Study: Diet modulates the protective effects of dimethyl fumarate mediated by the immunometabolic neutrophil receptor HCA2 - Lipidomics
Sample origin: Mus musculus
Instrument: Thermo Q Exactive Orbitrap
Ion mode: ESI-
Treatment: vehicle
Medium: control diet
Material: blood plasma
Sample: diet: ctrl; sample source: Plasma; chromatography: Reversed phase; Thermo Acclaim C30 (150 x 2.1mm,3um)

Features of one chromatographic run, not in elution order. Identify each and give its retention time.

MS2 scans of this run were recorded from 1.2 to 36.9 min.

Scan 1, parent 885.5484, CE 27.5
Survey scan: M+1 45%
strong (>30%): 91.9745 241.0131 [C6H10O8P-] 281.2496 [C18H33O2-] 305.2500 [C20H33O2-] 331.2666 [C22H35O2-] 885.5547 [precursor]
medium (5-30%): 95.1030 112.8598 127.0034 [C5H3O4-] 255.2322 [C16H31O2-] 552.6060
-> phosphatidylinositol; PI 38:4; C47H83O13P; [M-H]-. Sum composition; the individual chains are not resolved. Eluted at 9.2 min.

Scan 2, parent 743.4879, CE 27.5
strong (>30%): 255.2332 [C16H31O2-] 279.2330 [C18H31O2-] 280.2363
medium (5-30%): 168.0439 256.2366
weak (<5%): 91.9754 224.0701
-> The ion is C40H72O10P-. Class: Glycerophospholipids. Confidence 0.97. Eluted at 9.2 min.

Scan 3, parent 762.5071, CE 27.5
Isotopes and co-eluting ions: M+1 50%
strong (>30%): 91.9734 255.2332 [C16H31O2-] 327.2340
medium (5-30%): 193.9668 202.8192 283.2431 [C21H31-] 392.3853
-> C43H73NO8P-; most likely C43H74NO8P as [M-H]-. No structure assigned. Confidence 0.95. Eluted at 9.2 min.

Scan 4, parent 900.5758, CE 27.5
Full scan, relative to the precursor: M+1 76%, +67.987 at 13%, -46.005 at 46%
strong (>30%): 91.9762 305.2490 [C20H33O2-] 327.2331
medium (5-30%): 67.0234 304.8584 401.9705 700.9251 871.0916
-> The ion is C51H83NO10P-. Confidence 1.00. Eluted at 7.7 min.

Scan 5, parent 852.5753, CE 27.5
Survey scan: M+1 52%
strong (>30%): 281.2487 [C18H33O2-] 282.2520 303.2329 [C20H31O2-] 304.2364
medium (5-30%): 91.9751 168.0443 [C4H11NO4P-] 255.2337 [C16H31O2-] 259.2427 [C19H31-] 260.2471 329.2492 [C22H33O2-] 330.2524 507.3312 [C29H47O7-] 793.5593
weak (<5%): 224.0695 [C7H15NO5P-]
-> C47H83NO10P-; most likely C46H82NO8P as [M+HCOO]-. No structure assigned. Class: Glycerophospholipids. Confidence 0.94. Eluted at 8.9 min.

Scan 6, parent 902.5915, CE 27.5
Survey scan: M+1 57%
strong (>30%): 91.9749 283.2432 [C21H31-] 307.2645 [C20H35O2-] 327.2323
medium (5-30%): 168.0439 [C4H11NO4P-] 338.0347 523.7607 532.3390 555.6614 842.5700 [C49H81NO8P- (C2H4O2 lost)]
-> Level 3: PC 20:2_22:6 | C50H84NO8P | [M+HCOO]-. Double-bond positions are not determined. Eluted at 8.8 min.

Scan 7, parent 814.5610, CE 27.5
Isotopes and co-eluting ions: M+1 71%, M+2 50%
strong (>30%): 267.2329 [C17H31O2-] 279.2328 [C18H31O2-]
medium (5-30%): 91.9742
weak (<5%): 492.3076 [C24H47NO7P-] 754.5355
-> [M+HCOO]- of PC 17:1_18:2, C43H80NO8P (rule-based lipid annotation). Eluted at 8.4 min.

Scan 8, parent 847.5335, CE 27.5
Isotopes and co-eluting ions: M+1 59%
strong (>30%): 89.0251 [C3H5O3-] 91.9764 279.2327 [C18H31O2-]
medium (5-30%): 152.9968 [C3H6O5P-] 196.1660 223.0031 228.7957 241.0114 [C6H10O8P-] 269.2490 [C17H33O2-] 280.2416 405.2413 [C20H38O6P-] 591.9346 757.6365 847.5379 [precursor]
-> Fragments are those of a phosphatidylinositol. Mass fits PI 17:0_18:2, C44H81O13P, as [M-H]-. Double-bond positions are not determined. Eluted at 9.0 min.

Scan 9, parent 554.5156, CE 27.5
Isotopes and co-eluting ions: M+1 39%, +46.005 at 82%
strong (>30%): 91.9771 255.2342 [C16H31O2-] 267.2334 [C17H31O2-] 298.2744 [C18H36NO2-] 310.2756 [C19H36NO2-] 554.5126 [precursor]
medium (5-30%): 50.9354 106.1292 280.2638 [C18H34NO-] 425.2480
-> The ion is C34H68NO4-. Confidence 0.99. Eluted at 9.4 min.

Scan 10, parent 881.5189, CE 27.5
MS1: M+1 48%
strong (>30%): 91.9746 241.0128 [C6H10O8P-] 255.2337 [C16H31O2-] 283.2418 549.9106 553.2745 881.5130 [precursor]
medium (5-30%): 230.1286
-> C47H78O13P-; most likely C47H79O13P as [M-H]-. No structure assigned. Confidence 0.95. Eluted at 7.7 min.

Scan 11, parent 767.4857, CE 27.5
strong (>30%): 255.2334 [C16H31O2-] 256.2368 303.2331 [C20H31O2-] 304.2364
medium (5-30%): 168.0439 [C8H8O4-•] 224.0694 259.2432 [C19H31-] 260.2471 480.3097 481.3156 [C27H45O7-]
weak (<5%): 59.0137 78.9594 91.9774 205.1970
-> The ion is C42H72O10P-. Confidence 0.97. Eluted at 8.9 min.

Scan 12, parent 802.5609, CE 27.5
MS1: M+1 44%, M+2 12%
strong (>30%): 253.2176 [C16H29O2-] 279.2331 [C18H31O2-] 281.2487 [C18H33O2-]
medium (5-30%): 91.9751 255.2333 [C16H31O2-] 742.5416 [C41H77NO8P- (C2H4O2 lost)]
weak (<5%): 168.0447 224.0712 478.2955 480.3081
-> phosphatidylcholine; PC 34:2; C42H80NO8P; [M+HCOO]-. Eluted at 8.8 min.

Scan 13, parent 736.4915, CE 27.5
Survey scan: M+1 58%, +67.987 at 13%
strong (>30%): 253.2178 [C16H29O2-] 303.2335 [C20H31O2-]
medium (5-30%): 91.9782 120.9056 131.0909 168.0429 [C4H11NO4P-] 185.1198 [C10H17O3-] 195.7720 259.2435 [C19H31-] 304.9433 432.4604 [C30H58N-] 582.5372 592.8980
-> C41H71NO8P-; most likely C41H72NO8P as [M-H]-. No structure assigned. Class: Glycerophospholipids. Confidence 0.95. Eluted at 7.7 min.

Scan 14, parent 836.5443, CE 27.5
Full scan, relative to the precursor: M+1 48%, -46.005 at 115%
strong (>30%): 241.2179 [C15H29O2-] 283.2431 [C21H31-] 327.2327
medium (5-30%): 91.9716 91.9779 93.0707 [C7H9-] 168.0445 [C4H11NO4P-] 262.1567 [C12H25NO3P-] 272.8933 393.8903 452.7815 466.2950
-> The ion is C46H79NO10P-. Confidence 0.98. Eluted at 7.7 min.

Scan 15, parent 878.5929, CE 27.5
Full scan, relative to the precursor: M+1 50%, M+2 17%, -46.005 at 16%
strong (>30%): 91.9761 255.2334 [C16H31O2-] 281.2470 329.2501 [C22H33O2-] 355.2640
medium (5-30%): 168.0436 [C4H11NO4P-] 218.2486 285.2599 [C21H33-] 301.2166 [C20H29O2-] 303.2343 [C20H31O2-] 307.2666 [C20H35O2-] 311.2755 [C23H35-] 743.3430 818.5706 [C47H81NO8P- (C2H4O2 lost)]
-> Lipid: PC 40:6 (C48H84NO8P, [M+HCOO]-). Sum composition; the individual chains are not resolved. Eluted at 9.6 min.

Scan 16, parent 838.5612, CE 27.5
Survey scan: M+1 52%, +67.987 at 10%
strong (>30%): 267.2330 [C17H31O2-] 303.2331 [C20H31O2-]
medium (5-30%): 91.9772 168.0446 [C4H11NO4P-] 259.2432 [C19H31-]
weak (<5%): 778.5413 [C44H77NO8P- (C2H4O2 lost)]
-> Lipid: PC 17:1_20:4 (C45H80NO8P, [M+HCOO]-). Double-bond positions are not determined. Eluted at 8.2 min.

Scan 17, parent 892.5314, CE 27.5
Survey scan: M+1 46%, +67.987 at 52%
strong (>30%): 112.9870 [C2H2NaO4-]
medium (5-30%): 91.9721 91.9784 526.4774 564.6151
-> The ion is C46H80NNaO12P-. Another ion of the same compound would help confirm this. Confidence 0.96. Eluted at 7.8 min.

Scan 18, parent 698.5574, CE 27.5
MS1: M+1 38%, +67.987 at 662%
strong (>30%): 59.0136 [C2H3O2-] 89.0251 [C3H5O3-] 91.9758 101.0256 [C4H5O3-] 113.0264 119.0366 [C4H7O4-] 279.2352 [C18H31O2-] 536.5089 [C34H66NO3-] 641.4922 [C36H67NO8-•]
medium (5-30%): 124.9395 427.0935
-> C40H76NO8-; most likely C40H77NO8 as [M-H]-. No structure assigned. Confidence 0.95. Eluted at 9.1 min.
